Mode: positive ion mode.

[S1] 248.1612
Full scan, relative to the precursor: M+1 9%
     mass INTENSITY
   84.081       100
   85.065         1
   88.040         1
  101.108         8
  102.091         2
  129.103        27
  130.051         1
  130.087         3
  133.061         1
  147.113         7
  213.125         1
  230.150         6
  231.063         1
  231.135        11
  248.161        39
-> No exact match. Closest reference: Lysyl-serine, NCCCCC(N)C(=O)NC(CO)C(=O)O ([M+H]+ 234.1448), shifted by +14.0157 (+CH2). Likely C10H21N3O4, observed as [M+H]+. Likely change: one more CH2 (methylated form or homolog). It comes off at 9.8 min. Collision energy 30.
Annotated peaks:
- 248.161 C10H22N3O4+ precursor
- 231.135 C10H19N2O4+ (loss of NH3)
- 230.150 C10H20N3O3+ (loss of H2O)
- 213.125 C10H17N2O3+ (loss of H2O + NH3)
- 147.113 C6H15N2O2+ (loss of C4H7NO2)
- 130.087 C6H12NO2+ (loss of C4H10N2O2)
- 129.103 C6H13N2O+ (loss of C4H9NO3)
- 102.091 C5H12NO+ (loss of C5H10N2O3)
- 101.108 C5H13N2+ (loss of C5H9NO4)
- 85.065 C5H9O+ (loss of C5H13N3O3)
- 84.081 C5H10N+ (loss of C5H12N2O4)

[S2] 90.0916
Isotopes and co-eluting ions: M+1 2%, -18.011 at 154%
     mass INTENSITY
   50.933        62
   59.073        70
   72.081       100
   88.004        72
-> Likely formula C4H11NO ([M+H]+, ion C4H12NO+). Confidence 0.91. It comes off at 9.8 min. Collision energy 30.
Possible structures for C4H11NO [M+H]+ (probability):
- Dimethylethanolamine, CN(C)CCO: 0.37
- (trimethylazaniumyl)methanolate, C[N+](C)(C)C[O-]: 0.11
- 2-(ethylamino)ethanol, CCNCCO: 0.08
- not listed: 0.44
Annotated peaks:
- 72.081 C4H10N+ (loss of H2O)

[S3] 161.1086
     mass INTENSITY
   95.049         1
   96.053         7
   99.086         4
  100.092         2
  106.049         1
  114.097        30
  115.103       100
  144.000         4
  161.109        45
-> Unassigned. It comes off at 9.9 min. Collision energy 30.

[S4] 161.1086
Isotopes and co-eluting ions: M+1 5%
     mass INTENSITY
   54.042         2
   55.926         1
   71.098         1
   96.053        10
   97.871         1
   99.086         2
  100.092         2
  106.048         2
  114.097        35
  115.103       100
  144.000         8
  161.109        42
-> Unassigned. It comes off at 10.0 min. Collision energy 30.

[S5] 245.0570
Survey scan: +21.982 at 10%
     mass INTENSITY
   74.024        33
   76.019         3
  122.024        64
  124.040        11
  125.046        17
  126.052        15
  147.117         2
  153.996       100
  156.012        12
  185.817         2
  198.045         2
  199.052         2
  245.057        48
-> Unknown. It comes off at 10.0 min. Collision energy 30.

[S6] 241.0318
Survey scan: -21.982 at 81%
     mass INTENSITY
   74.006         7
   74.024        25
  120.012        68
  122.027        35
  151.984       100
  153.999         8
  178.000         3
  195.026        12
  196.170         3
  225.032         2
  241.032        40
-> C6H12N2O4S2, seen as [M+H]+. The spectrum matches Cystine, NC(CSSCC(N)C(=O)O)C(=O)O (MSI level 2). No standard was run, so an isomer is possible. It comes off at 10.0 min. Collision energy 30.
Annotated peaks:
- 241.032 C6H13N2O4S2+ precursor
- 195.026 C5H11N2O2S2+ (loss of CH2O2)
- 178.000 C5H8NO2S2+ (loss of CH5NO2)
- 153.999 C3H8NO2S2+ (loss of C3H5NO2)
- 151.984 C3H6NO2S2+ (loss of C3H7NO2)
- 122.027 C3H8NO2S+ (loss of C3H5NO2S)
- 120.012 C3H6NO2S+ (loss of C3H7NO2S)
- 74.024 C2H4NO2+ (loss of C4H9NO2S2)
- 74.006 C2H4NS+ (loss of C4H9NO4S)

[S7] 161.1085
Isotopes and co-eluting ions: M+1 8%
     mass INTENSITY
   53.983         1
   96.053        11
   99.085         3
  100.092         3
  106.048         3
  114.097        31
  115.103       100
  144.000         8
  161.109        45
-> No annotation. It comes off at 10.0 min. Collision energy 30.

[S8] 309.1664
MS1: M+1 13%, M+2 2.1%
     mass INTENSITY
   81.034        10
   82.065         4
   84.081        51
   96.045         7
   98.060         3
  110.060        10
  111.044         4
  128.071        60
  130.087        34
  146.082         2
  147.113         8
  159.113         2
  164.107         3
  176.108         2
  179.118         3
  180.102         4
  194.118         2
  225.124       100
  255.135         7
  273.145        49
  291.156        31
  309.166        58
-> Putatively fructosyl-lysine (C12H24N2O7, [M+H]+): NC(CCCCNCC(=O)C(O)C(O)C(O)CO)C(=O)O Stereochemistry is not determined. It comes off at 10.0 min. Collision energy 30.
Annotated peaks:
- 309.166 C12H25N2O7+ precursor
- 291.156 C12H23N2O6+ (loss of H2O)
- 273.145 C12H21N2O5+ (loss of 2 H2O)
- 255.135 C12H19N2O4+ (loss of 3 H2O)
- 225.124 C11H17N2O3+ (loss of CH8O4)
- 194.118 C11H16NO2+ (loss of CH9NO5)
- 180.102 C10H14NO2+ (loss of C2H11NO5)
- 176.108 C11H14NO+ (loss of CH11NO6)
- 164.107 C10H14NO+ (loss of C2H11NO6)
- 159.113 C7H15N2O2+ (loss of C5H10O5)
- 147.113 C6H15N2O2+ (loss of C6H10O5)
- 146.082 C6H12NO3+ (loss of C6H13NO4)
- 130.087 C6H12NO2+ (loss of C6H13NO5)
- 128.071 C6H10NO2+ (loss of C6H15NO5)
- 111.044 C6H7O2+ (loss of C6H18N2O5)
- 110.060 C6H8NO+ (loss of C6H17NO6)
- 98.060 C5H8NO+
- 96.045 C5H6NO+
- 84.081 C5H10N+
- 82.065 C5H8N+
- 81.034 C5H5O+

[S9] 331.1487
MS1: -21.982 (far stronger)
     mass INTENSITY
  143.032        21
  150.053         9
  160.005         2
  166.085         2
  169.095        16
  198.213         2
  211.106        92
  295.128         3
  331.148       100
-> Likely formula C12H24N2O7 ([M+Na]+, ion C12H24N2NaO7+). Confidence 0.97. It comes off at 10.1 min. Collision energy 30.
Possible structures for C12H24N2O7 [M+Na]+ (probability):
- NC(CCCCNC(C=O)C(O)C(O)C(O)CO)C(=O)O: 0.42
- NC(CCCCNC1OC(CO)C(O)C(O)C1O)C(=O)O: 0.04
- Glucoselysine, NC(CCCCNC1C(O)OC(CO)C(O)C1O)C(=O)O: 0.04
- not listed: 0.50
Annotated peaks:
- 331.148 C12H24N2NaO7+ precursor
- 211.106 C8H16N2NaO3+ (loss of C4H8O4)
- 169.095 C6H14N2NaO2+ (loss of C6H10O5)
- 150.053 C6H9NNaO2+ (loss of C6H15NO5)
- 143.032 C4H8NaO4+ (loss of C8H16N2O3)

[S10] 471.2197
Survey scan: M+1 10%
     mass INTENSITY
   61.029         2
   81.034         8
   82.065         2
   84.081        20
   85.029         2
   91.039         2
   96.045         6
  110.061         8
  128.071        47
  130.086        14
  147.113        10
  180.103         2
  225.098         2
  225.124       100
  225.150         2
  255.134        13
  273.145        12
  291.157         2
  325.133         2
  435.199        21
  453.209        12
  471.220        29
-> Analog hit: fructosyl-lysine | NC(CCCCNCC(=O)C(O)C(O)C(O)CO)C(=O)O | [M+H]+ | delta +162.0528 | +C6H10O5. So [M+H]+ of C18H34N2O12. The formula is firmer than the structure. It comes off at 10.3 min. Collision energy 30.
Annotated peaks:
- 471.220 C18H35N2O12+ precursor
- 453.209 C18H33N2O11+ (loss of H2O)
- 435.199 C18H31N2O10+ (loss of 2 H2O)
- 273.145 C12H21N2O5+ (loss of C6H14O7)
- 225.124 C11H17N2O3+
- 180.103 C10H14NO2+
- 147.113 C6H15N2O2+
- 130.086 C6H12NO2+
- 128.071 C6H10NO2+
- 110.061 C6H8NO+
- 96.045 C5H6NO+
- 85.029 C4H5O2+
- 84.081 C5H10N+
- 82.065 C5H8N+
- 81.034 C5H5O+

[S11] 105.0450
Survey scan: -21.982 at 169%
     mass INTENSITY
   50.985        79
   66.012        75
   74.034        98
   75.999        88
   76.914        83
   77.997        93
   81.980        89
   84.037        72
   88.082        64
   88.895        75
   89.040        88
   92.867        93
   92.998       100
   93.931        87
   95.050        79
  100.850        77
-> Unknown. It comes off at 10.3 min. Collision energy 30.

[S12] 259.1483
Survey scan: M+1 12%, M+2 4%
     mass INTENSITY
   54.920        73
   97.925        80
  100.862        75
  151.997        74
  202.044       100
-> No confident match or formula. It comes off at 10.4 min. Collision energy 30.

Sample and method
Species: Homo sapiens
MS platform: Thermo Q Exactive Plus Orbitrap
Time: time point 12
Method: HILIC, positive mode
Material: jejunum lumen supernatant
Run details: factor: Time point 12
Title: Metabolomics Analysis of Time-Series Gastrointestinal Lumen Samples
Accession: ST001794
